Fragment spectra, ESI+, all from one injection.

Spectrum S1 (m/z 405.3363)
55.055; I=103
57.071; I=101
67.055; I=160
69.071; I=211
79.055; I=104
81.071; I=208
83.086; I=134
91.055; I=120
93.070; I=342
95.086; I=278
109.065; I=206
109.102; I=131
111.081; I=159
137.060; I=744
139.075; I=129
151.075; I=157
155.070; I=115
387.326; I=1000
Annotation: Tentative composition C26H45O3+. Energy setting: 27.5.
Annotated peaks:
- 387.326 = C26H43O2+ (H2O lost)
- 155.070 = C8H11O3+
- 151.075 = C9H11O2+
- 139.075 = C8H11O2+
- 137.060 = C8H9O2+
- 111.081 = C7H11O+
- 109.102 = C8H13+
- 109.065 = C7H9O+
- 95.086 = C7H11+
- 93.070 = C7H9+
- 91.055 = C7H7+
- 83.086 = C6H11+
- 81.071 = C6H9+
- 79.055 = C6H7+
- 69.071 = C5H9+
- 67.055 = C5H7+
- 57.071 = C4H9+
- 55.055 = C4H7+

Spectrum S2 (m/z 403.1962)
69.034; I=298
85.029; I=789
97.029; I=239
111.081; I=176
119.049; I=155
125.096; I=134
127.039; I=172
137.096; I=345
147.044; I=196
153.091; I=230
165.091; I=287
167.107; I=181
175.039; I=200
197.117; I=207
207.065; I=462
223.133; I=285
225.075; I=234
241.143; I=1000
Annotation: Ion formula C19H31O9+; adduct and structure open. Energy setting: 27.5.
Annotated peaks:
- 241.143 = C13H21O4+
- 225.075 = C11H13O5+
- 223.133 = C13H19O3+
- 207.065 = C11H11O4+
- 197.117 = C11H17O3+
- 175.039 = C10H7O3+
- 167.107 = C10H15O2+
- 165.091 = C10H13O2+
- 153.091 = C9H13O2+
- 147.044 = C9H7O2+
- 137.096 = C9H13O+
- 127.039 = C6H7O3+
- 125.096 = C8H13O+
- 119.049 = C8H7O+
- 111.081 = C7H11O+
- 97.029 = C5H5O2+
- 85.029 = C4H5O2+
- 69.034 = C4H5O+

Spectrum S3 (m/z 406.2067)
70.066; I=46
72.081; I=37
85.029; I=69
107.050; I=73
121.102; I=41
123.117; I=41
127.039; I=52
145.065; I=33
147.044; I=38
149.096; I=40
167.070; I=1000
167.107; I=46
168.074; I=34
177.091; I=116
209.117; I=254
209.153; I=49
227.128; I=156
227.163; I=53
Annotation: Ion C18H32NO9+, likely [M+NH4]+ of C18H28O9; structure open. Energy setting: 27.5.
Annotated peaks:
- 227.128 = C12H19O4+
- 209.153 = C13H21O2+
- 209.117 = C12H17O3+
- 177.091 = C11H13O2+
- 167.107 = C10H15O2+
- 167.070 = C9H11O3+
- 149.096 = C10H13O+
- 127.039 = C6H7O3+
- 123.117 = C9H15+
- 121.102 = C9H13+
- 107.050 = C7H7O+
- 85.029 = C4H5O2+

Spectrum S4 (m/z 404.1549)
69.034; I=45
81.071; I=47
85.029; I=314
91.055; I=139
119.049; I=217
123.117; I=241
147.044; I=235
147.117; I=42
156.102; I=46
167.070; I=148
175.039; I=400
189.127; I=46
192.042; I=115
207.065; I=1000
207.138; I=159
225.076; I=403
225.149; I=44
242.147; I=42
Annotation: Ion C17H26NO10+, likely [M+NH4]+ of C17H22O10; structure open. Energy setting: 27.5.
Annotated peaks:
- 225.149 = C13H21O3+
- 225.076 = C11H13O5+
- 207.138 = C13H19O2+
- 207.065 = C11H11O4+
- 192.042 = C10H8O4+•
- 189.127 = C13H17O+
- 175.039 = C10H7O3+
- 167.070 = C9H11O3+
- 156.102 = C8H14NO2+
- 147.117 = C11H15+
- 147.044 = C9H7O2+
- 123.117 = C9H15+
- 119.049 = C8H7O+
- 91.055 = C7H7+
- 85.029 = C4H5O2+
- 81.071 = C6H9+
- 69.034 = C4H5O+
Structure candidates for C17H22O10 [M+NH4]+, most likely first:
- 0.49 Sinapic acid O-glucoside, COc1cc(C=CC(=O)O)cc(OC)c1OC1OC(CO)C(O)C(O)C1O
- 0.18 Sinapoylhexoside, COc1cc(C=CC(=O)OC2OC(CO)C(O)C(O)C2O)cc(OC)c1O
- 0.33 not listed

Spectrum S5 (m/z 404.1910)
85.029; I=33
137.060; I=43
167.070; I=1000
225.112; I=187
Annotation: Ion C18H30NO9+, likely [M+NH4]+ of C18H26O9; structure open. Likely class: Organooxygen compounds. Energy setting: 27.5.
Annotated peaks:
- 225.112 = C12H17O4+
- 167.070 = C9H11O3+
- 137.060 = C8H9O2+
Structure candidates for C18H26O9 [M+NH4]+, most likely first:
- 0.17 COc1cc(CCC(C)=O)cc(OC)c1OC1OC(CO)C(O)C(O)C1O (in silico)
- 0.83 not listed

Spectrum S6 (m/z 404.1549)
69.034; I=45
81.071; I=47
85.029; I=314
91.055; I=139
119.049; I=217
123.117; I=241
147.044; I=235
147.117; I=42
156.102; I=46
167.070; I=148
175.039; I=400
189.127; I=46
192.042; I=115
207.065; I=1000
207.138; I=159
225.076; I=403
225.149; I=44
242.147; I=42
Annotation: Ion C17H26NO10+, likely [M+NH4]+ of C17H22O10; structure open. Energy setting: 27.5.
Annotated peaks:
- 225.149 = C13H21O3+
- 225.076 = C11H13O5+
- 207.138 = C13H19O2+
- 207.065 = C11H11O4+
- 192.042 = C10H8O4+•
- 189.127 = C13H17O+
- 175.039 = C10H7O3+
- 167.070 = C9H11O3+
- 156.102 = C8H14NO2+
- 147.117 = C11H15+
- 147.044 = C9H7O2+
- 123.117 = C9H15+
- 119.049 = C8H7O+
- 91.055 = C7H7+
- 85.029 = C4H5O2+
- 81.071 = C6H9+
- 69.034 = C4H5O+
Structure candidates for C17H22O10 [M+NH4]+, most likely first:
- 0.49 Sinapic acid O-glucoside, COc1cc(C=CC(=O)O)cc(OC)c1OC1OC(CO)C(O)C(O)C1O
- 0.18 Sinapoylhexoside, COc1cc(C=CC(=O)OC2OC(CO)C(O)C(O)C2O)cc(OC)c1O
- 0.33 not listed

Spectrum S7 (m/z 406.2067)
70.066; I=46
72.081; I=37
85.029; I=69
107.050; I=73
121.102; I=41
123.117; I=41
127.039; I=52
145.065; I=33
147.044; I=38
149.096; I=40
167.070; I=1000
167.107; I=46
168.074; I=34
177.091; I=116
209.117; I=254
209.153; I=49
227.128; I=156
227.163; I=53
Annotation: Ion C18H32NO9+, likely [M+NH4]+ of C18H28O9; structure open. Energy setting: 27.5.
Annotated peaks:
- 227.128 = C12H19O4+
- 209.153 = C13H21O2+
- 209.117 = C12H17O3+
- 177.091 = C11H13O2+
- 167.107 = C10H15O2+
- 167.070 = C9H11O3+
- 149.096 = C10H13O+
- 127.039 = C6H7O3+
- 123.117 = C9H15+
- 121.102 = C9H13+
- 107.050 = C7H7O+
- 85.029 = C4H5O2+

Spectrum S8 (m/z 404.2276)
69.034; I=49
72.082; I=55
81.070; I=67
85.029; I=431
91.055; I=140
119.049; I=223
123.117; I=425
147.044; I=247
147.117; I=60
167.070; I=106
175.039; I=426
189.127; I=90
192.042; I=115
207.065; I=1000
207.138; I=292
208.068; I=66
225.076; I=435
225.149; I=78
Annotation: Ion C19H34NO8+, likely [M+NH4]+ of C19H30O8; structure open. Energy setting: 27.5.
Annotated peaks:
- 225.149 = C13H21O3+
- 207.138 = C13H19O2+
- 207.065 = C11H11O4+
- 192.042 = C10H8O4+•
- 189.127 = C13H17O+
- 175.039 = C10H7O3+
- 167.070 = C9H11O3+
- 147.117 = C11H15+
- 147.044 = C9H7O2+
- 123.117 = C9H15+
- 119.049 = C8H7O+
- 91.055 = C7H7+
- 85.029 = C4H5O2+
- 81.070 = C6H9+
- 69.034 = C4H5O+
Structure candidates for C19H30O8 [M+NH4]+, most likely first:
- 0.20 CC(=O)C=C(O)C1=C(C)CC(OC2OC(CO)C(O)C(O)C2O)CC1(C)C
- 0.80 not listed

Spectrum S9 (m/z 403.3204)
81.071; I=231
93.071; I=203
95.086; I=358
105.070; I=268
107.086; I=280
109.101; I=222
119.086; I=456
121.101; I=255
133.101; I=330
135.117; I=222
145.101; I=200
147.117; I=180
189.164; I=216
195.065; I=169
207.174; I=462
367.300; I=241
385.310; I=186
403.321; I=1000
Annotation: Ion formula C26H43O3+; adduct and structure open. Energy setting: 27.5.
Annotated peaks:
- 403.321 = precursor
- 385.310 = C26H41O2+ (H2O lost)
- 367.300 = C26H39O+ (2 H2O lost)
- 207.174 = C14H23O+
- 189.164 = C14H21+
- 147.117 = C11H15+
- 145.101 = C11H13+
- 135.117 = C10H15+
- 133.101 = C10H13+
- 121.101 = C9H13+
- 119.086 = C9H11+
- 109.101 = C8H13+
- 107.086 = C8H11+
- 105.070 = C8H9+
- 95.086 = C7H11+
- 93.071 = C7H9+
- 81.071 = C6H9+

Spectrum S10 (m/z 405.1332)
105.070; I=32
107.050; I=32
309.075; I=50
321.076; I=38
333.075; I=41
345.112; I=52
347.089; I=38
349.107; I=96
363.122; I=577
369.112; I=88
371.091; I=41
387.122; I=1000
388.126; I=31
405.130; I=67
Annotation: Ion formula C24H21O6+; adduct and structure open. Energy setting: 27.5.
Annotated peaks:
- 405.130 = precursor
- 387.122 = C24H19O5+ (H2O lost)
- 371.091 = C23H15O5+ (CH6O lost)
- 369.112 = C24H17O4+ (2 H2O lost)
- 363.122 = C22H19O5+ (C2H2O lost)
- 349.107 = C21H17O5+ (C3H4O lost)
- 345.112 = C22H17O4+ (C2H4O2 lost)
- 309.075 = C18H13O5+ (C6H8O lost)

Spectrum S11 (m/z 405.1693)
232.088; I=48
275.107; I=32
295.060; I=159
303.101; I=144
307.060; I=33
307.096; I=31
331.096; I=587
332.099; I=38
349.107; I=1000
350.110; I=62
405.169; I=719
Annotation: Level 2: osajin | C25H24O5 | [M+H]+ | CC(C)=CCc1c2c(c3occ(-c4ccc(O)cc4)c(=O)c3c1O)C=CC(C)(C)O2. Belongs to Phenylpropanoids and polyketides / Isoflavonoids. Energy setting: 27.5.
Annotated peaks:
- 405.169 = precursor
- 349.107 = C21H17O5+ (C4H8 lost)
- 331.096 = C21H15O4+ (C4H10O lost)
- 307.096 = C19H15O4+ (C6H10O lost)
- 307.060 = C18H11O5+ (C7H14 lost)
- 303.101 = C20H15O3+
- 295.060 = C17H11O5+
- 275.107 = C19H15O2+

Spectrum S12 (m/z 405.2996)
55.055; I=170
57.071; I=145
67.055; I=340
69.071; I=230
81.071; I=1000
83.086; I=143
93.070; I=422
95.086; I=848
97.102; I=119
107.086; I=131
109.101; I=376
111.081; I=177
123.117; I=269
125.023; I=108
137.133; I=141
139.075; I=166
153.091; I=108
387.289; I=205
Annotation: Ion formula C25H41O4+; adduct and structure open. Energy setting: 27.5.
Annotated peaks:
- 387.289 = C25H39O3+ (H2O lost)
- 153.091 = C9H13O2+
- 139.075 = C8H11O2+
- 137.133 = C10H17+
- 125.023 = C6H5O3+
- 123.117 = C9H15+
- 111.081 = C7H11O+
- 109.101 = C8H13+
- 107.086 = C8H11+
- 97.102 = C7H13+
- 95.086 = C7H11+
- 93.070 = C7H9+
- 83.086 = C6H11+
- 81.071 = C6H9+
- 69.071 = C5H9+
- 67.055 = C5H7+
- 57.071 = C4H9+
- 55.055 = C4H7+

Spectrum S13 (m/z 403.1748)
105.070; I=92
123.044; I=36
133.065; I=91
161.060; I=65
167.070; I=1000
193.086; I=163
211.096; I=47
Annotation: Ion formula C22H27O7+; adduct and structure open. Energy setting: 27.5.
Annotated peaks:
- 211.096 = C11H15O4+
- 193.086 = C11H13O3+
- 167.070 = C9H11O3+
- 161.060 = C10H9O2+
- 133.065 = C9H9O+
- 105.070 = C8H9+
Structure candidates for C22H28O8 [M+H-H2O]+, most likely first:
- 0.19 COc1cc(CC(CO)Oc2c(OC)cc(C=CCO)cc2OC)cc(OC)c1O
- 0.81 not listed

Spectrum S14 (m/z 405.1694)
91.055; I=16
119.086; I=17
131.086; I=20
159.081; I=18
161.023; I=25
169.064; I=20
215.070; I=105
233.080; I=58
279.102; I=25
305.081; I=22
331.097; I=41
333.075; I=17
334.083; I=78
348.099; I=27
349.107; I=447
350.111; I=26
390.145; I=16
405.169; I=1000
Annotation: Ion C25H25O5+, likely [M+H]+ of C25H24O5; structure open. Energy setting: 27.5.
Annotated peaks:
- 405.169 = precursor
- 349.107 = C21H17O5+ (C4H8 lost)
- 334.083 = C20H14O5+•
- 331.097 = C21H15O4+ (C4H10O lost)
- 305.081 = C19H13O4+
- 279.102 = C18H15O3+
- 215.070 = C13H11O3+
- 169.064 = C12H9O+
- 161.023 = C9H5O3+
- 159.081 = C11H11O+
- 131.086 = C10H11+
Structure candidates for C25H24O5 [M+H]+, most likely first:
- 0.07 CC(C)=CCc1cc2c(=O)c(-c3ccc(O)c(O)c3)coc2c2c1OC(C)(C)C=C2 (in silico)
- 0.04 CC(C)=CCc1cc2c(=O)c(-c3ccc(O)cc3O)coc2c2c1OC(C)(C)C=C2 (in silico)
- 0.03 CC(C)=CCc1c2c(cc3c(=O)c(-c4ccc(O)c(O)c4)coc13)C=CC(C)(C)O2 (in silico)
- 0.86 not listed

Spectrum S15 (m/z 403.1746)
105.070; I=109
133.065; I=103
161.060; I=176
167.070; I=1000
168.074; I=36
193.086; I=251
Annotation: Ion formula C22H27O7+; adduct and structure open. Energy setting: 27.5.
Annotated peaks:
- 193.086 = C11H13O3+
- 167.070 = C9H11O3+
- 161.060 = C10H9O2+
- 133.065 = C9H9O+
- 105.070 = C8H9+
Structure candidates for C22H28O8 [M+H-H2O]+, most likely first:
- 0.19 COc1cc(CC(CO)Oc2c(OC)cc(C=CCO)cc2OC)cc(OC)c1O
- 0.81 not listed

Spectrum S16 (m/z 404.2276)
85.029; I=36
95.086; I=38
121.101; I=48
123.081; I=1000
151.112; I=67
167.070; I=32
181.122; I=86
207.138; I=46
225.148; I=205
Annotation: Ion C19H34NO8+, likely [M+NH4]+ of C19H30O8; structure open. Energy setting: 27.5.
Annotated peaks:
- 225.148 = C13H21O3+
- 207.138 = C13H19O2+
- 181.122 = C11H17O2+
- 151.112 = C10H15O+
- 123.081 = C8H11O+
- 121.101 = C9H13+
Structure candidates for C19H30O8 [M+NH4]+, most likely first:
- 0.07 CC1=CC(=O)CC(C)(C)C1C1OC1C(C)OC1OC(CO)C(O)C(O)C1O (in silico)
- 0.06 CC(=O)CCC1=C(C)C(=O)C(OC2OC(CO)C(O)C(O)C2O)CC1(C)C
- 0.87 not listed

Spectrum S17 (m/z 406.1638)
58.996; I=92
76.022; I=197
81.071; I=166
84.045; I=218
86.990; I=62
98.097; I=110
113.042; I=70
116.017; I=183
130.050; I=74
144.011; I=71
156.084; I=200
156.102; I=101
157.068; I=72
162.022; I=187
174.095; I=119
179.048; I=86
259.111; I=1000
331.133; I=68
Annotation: Ion C16H28N3O7S+, likely [M+H]+ of C16H27N3O7S; structure open. Likely class: Carboxylic acids and derivatives. Energy setting: 27.5.
Annotated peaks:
- 331.133 = C14H23N2O5S+ (C2H5NO2 lost)
- 259.111 = C11H19N2O3S+
- 174.095 = C8H16NOS+
- 162.022 = C5H8NO3S+
- 157.068 = C8H13OS+
- 156.102 = C8H14NO2+
- 156.084 = C8H14NS+
- 144.011 = C5H6NO2S+
- 130.050 = C5H8NO3+
- 116.017 = C4H6NOS+
- 113.042 = C6H9S+
- 98.097 = C6H12N+
- 86.990 = C3H3OS+
- 84.045 = C4H6NO+
- 81.071 = C6H9+
- 76.022 = C2H6NS+
- 58.996 = C2H3S+
Structure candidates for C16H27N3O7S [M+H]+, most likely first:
- 0.30 CCCC(CC=O)SCC(NC(=O)CCC(N)C(=O)O)C(=O)NCC(=O)O
- 0.70 not listed

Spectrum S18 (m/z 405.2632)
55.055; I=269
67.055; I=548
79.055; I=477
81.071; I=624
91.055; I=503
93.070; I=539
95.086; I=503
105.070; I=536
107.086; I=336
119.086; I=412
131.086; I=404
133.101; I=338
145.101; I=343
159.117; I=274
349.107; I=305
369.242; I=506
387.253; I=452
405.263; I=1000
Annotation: Ion formula C24H37O5+; adduct and structure open. Energy setting: 27.5.
Annotated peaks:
- 405.263 = precursor
- 387.253 = C24H35O4+ (H2O lost)
- 369.242 = C24H33O3+ (2 H2O lost)
- 159.117 = C12H15+
- 145.101 = C11H13+
- 133.101 = C10H13+
- 131.086 = C10H11+
- 119.086 = C9H11+
- 107.086 = C8H11+
- 105.070 = C8H9+
- 95.086 = C7H11+
- 93.070 = C7H9+
- 91.055 = C7H7+
- 81.071 = C6H9+
- 79.055 = C6H7+
- 67.055 = C5H7+
- 55.055 = C4H7+

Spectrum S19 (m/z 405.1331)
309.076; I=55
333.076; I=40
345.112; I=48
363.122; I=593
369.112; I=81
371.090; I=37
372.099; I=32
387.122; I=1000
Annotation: Ion formula C24H21O6+; adduct and structure open. Energy setting: 27.5.
Annotated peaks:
- 387.122 = C24H19O5+ (H2O lost)
- 369.112 = C24H17O4+ (2 H2O lost)
- 363.122 = C22H19O5+ (C2H2O lost)
- 345.112 = C22H17O4+ (C2H4O2 lost)
- 333.076 = C20H13O5+ (C4H8O lost)
- 309.076 = C18H13O5+ (C6H8O lost)

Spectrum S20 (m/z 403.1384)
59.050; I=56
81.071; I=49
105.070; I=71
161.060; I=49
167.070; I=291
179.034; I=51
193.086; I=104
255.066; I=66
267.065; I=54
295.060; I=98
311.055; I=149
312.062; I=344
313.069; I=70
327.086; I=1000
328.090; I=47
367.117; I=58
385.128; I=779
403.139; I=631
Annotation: Ion C21H23O8+, likely [M+H]+ of C21H22O8; structure open. Energy setting: 27.5.
Annotated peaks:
- 403.139 = precursor
- 385.128 = C21H21O7+ (H2O lost)
- 367.117 = C21H19O6+ (2 H2O lost)
- 327.086 = C18H15O6+ (C3H8O2 lost)
- 312.062 = C17H12O6+•
- 267.065 = C16H11O4+
- 255.066 = C15H11O4+
- 193.086 = C11H13O3+
- 179.034 = C9H7O4+
- 167.070 = C9H11O3+
- 161.060 = C10H9O2+
- 105.070 = C8H9+
- 81.071 = C6H9+
- 59.050 = C3H7O+

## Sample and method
Organism listed for the study: Ormosia hosiei
Acquired on: Q Exactive
Data set: Reference metabolome of Ormosia hosiei, several tissues, redundant spectra removed
